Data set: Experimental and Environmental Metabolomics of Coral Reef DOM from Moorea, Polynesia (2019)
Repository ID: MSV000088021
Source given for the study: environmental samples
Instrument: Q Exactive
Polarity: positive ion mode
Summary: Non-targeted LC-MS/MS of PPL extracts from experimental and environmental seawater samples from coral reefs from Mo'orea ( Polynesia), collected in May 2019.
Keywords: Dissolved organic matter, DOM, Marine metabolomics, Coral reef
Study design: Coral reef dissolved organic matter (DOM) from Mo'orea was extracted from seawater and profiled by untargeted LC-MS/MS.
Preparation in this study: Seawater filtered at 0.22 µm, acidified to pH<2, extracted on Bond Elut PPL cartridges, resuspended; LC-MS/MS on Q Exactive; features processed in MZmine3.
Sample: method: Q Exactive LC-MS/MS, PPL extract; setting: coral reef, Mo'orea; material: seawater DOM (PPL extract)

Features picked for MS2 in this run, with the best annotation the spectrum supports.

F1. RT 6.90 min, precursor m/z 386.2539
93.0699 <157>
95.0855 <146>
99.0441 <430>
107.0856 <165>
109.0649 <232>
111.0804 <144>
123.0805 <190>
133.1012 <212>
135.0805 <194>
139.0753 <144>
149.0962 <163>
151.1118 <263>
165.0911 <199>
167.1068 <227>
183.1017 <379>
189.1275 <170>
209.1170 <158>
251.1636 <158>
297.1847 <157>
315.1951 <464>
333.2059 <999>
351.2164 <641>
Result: The ion is C20H36NO6+. Confidence 1.00.

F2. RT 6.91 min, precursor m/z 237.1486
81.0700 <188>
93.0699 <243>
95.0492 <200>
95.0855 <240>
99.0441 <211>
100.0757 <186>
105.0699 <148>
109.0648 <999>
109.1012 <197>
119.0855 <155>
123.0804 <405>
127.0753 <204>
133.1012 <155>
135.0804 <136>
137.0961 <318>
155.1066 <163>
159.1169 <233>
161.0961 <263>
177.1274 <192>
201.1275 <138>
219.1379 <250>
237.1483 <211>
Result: The ion is C14H21O3+. Confidence 1.00.

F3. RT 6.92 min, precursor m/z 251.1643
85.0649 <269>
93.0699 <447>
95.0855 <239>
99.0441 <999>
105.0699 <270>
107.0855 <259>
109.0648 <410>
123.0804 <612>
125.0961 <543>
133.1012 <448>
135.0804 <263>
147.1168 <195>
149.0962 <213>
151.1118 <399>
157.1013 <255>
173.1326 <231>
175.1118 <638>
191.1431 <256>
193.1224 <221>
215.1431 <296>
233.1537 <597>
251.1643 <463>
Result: The ion is C15H23O3+. Confidence 1.00.

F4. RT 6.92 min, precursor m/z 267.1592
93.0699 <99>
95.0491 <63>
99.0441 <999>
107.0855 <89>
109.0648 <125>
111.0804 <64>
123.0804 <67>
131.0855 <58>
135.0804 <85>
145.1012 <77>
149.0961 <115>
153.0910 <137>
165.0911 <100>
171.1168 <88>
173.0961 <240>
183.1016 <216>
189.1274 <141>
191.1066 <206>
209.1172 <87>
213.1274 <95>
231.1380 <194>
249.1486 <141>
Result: The ion is C15H23O4+. Confidence 1.00.

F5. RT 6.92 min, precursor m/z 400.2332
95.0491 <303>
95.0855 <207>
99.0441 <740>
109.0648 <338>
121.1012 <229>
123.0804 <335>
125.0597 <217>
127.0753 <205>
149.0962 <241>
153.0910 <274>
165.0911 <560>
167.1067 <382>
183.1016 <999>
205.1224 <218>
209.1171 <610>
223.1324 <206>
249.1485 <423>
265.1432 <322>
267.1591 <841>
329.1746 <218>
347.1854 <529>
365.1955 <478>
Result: C20H34NO7+; most likely C20H30O7 as [M+NH4]+. No structure assigned. Confidence 0.99.

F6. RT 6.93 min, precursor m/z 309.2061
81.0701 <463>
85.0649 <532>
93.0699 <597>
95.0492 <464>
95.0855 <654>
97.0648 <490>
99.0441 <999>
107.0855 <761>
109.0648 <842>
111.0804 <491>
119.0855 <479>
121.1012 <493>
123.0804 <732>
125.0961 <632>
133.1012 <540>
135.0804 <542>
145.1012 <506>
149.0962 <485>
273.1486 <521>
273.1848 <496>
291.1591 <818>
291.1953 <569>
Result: The ion is C18H29O4+. Confidence 0.99.

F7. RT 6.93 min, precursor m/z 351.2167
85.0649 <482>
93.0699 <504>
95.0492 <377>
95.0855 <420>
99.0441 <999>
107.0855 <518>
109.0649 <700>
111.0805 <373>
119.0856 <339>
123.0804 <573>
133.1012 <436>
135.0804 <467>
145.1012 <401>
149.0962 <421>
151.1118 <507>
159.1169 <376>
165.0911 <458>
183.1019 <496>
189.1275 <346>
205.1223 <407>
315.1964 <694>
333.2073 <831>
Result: The ion is C20H31O5+. Confidence 1.00. May be an in-source fragment of F1.

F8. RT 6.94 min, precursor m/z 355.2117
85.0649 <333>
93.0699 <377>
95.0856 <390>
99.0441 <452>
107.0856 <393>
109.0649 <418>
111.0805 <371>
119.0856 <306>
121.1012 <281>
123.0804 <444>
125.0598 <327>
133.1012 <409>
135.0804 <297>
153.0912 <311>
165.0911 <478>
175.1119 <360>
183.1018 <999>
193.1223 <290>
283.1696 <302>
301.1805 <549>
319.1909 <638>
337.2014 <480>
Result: The ion is C19H31O6+. Confidence 0.97.
